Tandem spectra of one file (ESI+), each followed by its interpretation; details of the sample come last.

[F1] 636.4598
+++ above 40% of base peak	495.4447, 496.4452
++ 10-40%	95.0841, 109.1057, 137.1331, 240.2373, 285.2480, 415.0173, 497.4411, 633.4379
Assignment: Fragment formulas: 495.4447 C31H59O4+, 137.1331 C10H17+. PE 28:0, C33H66NO8P, [M+H]+; phosphatidylethanolamine by its class-specific fragments. Retention 8.8 min.

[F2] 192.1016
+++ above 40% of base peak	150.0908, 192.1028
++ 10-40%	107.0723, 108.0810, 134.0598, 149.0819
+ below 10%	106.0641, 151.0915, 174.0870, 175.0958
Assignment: The ion is C11H14NO2+. Likely class: Pyridines and derivatives. Retention 2.4 min.

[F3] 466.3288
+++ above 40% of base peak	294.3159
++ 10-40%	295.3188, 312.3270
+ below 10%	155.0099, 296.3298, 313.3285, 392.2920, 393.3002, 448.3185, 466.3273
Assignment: Main product ions: 392.2920 C20H43NO4P+, 312.3270 C20H42NO+, 294.3159 C20H40N+, 155.0099 C3H8O5P+. C23H49NO6P+; most likely C23H48NO6P as [M+H]+. No structure assigned. Retention 6.7 min.
Structure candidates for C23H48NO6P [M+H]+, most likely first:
  0.09 CCCCCCCCC=CCCCCCCCCNCCOP(=O)(O)OCC(O)CO (in silico)
  0.91 none of these

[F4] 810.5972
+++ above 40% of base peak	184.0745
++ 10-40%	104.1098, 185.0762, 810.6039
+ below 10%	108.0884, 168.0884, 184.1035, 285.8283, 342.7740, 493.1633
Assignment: Level 3: PC 38:4 | C46H84NO8P | [M+H]+. Retention 8.3 min.

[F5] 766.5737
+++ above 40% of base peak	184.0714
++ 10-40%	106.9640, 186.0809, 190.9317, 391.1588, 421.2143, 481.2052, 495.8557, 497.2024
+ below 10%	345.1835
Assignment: Level 3: PC O-36:5 | C44H80NO7P | [M+H]+. Retention 10.9 min.

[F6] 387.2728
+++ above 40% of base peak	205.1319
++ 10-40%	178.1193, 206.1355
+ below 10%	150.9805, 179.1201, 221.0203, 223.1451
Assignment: The ion is C20H36N4NaO2+. Retention 3.5 min.

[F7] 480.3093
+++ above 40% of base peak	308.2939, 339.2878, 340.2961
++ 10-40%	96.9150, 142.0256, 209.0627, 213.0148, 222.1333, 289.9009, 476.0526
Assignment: Main product ions: 339.2878 C21H39O3+, 308.2939 C20H38NO+, 213.0148 C5H10O7P+, 142.0256 C2H9NO4P+. The ion is C23H47NO7P+. Likely class: Glycerophospholipids. Retention 6.4 min.

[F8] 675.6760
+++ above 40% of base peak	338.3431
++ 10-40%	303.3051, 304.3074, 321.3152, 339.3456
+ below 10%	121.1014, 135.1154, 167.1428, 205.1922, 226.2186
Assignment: The ion is C44H87N2O2+. Likely class: Fatty Acyls. Retention 8.4 min.

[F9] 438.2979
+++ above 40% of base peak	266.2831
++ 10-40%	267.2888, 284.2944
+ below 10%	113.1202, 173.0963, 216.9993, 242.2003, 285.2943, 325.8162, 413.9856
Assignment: Peaks explained: 284.2944 C18H38NO+, 266.2831 C18H36N+, 173.0963 C12H13O+. C21H45NO6P+; most likely C21H44NO6P as [M+H]+. No structure assigned. Likely class: Glycerophospholipids. Retention 6.1 min.

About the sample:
Source: Oculina patagonica
MS platform: maXis
Sample: treatment: V. mediterranei alone in membrane; setting: 28 °C; material: coral tissue; method: C18 reversed phase, ESI positive, maXis Q-TOF
Dataset: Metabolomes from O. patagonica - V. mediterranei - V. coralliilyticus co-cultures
Keywords: Coral, vibrio, Coral bleaching
Repository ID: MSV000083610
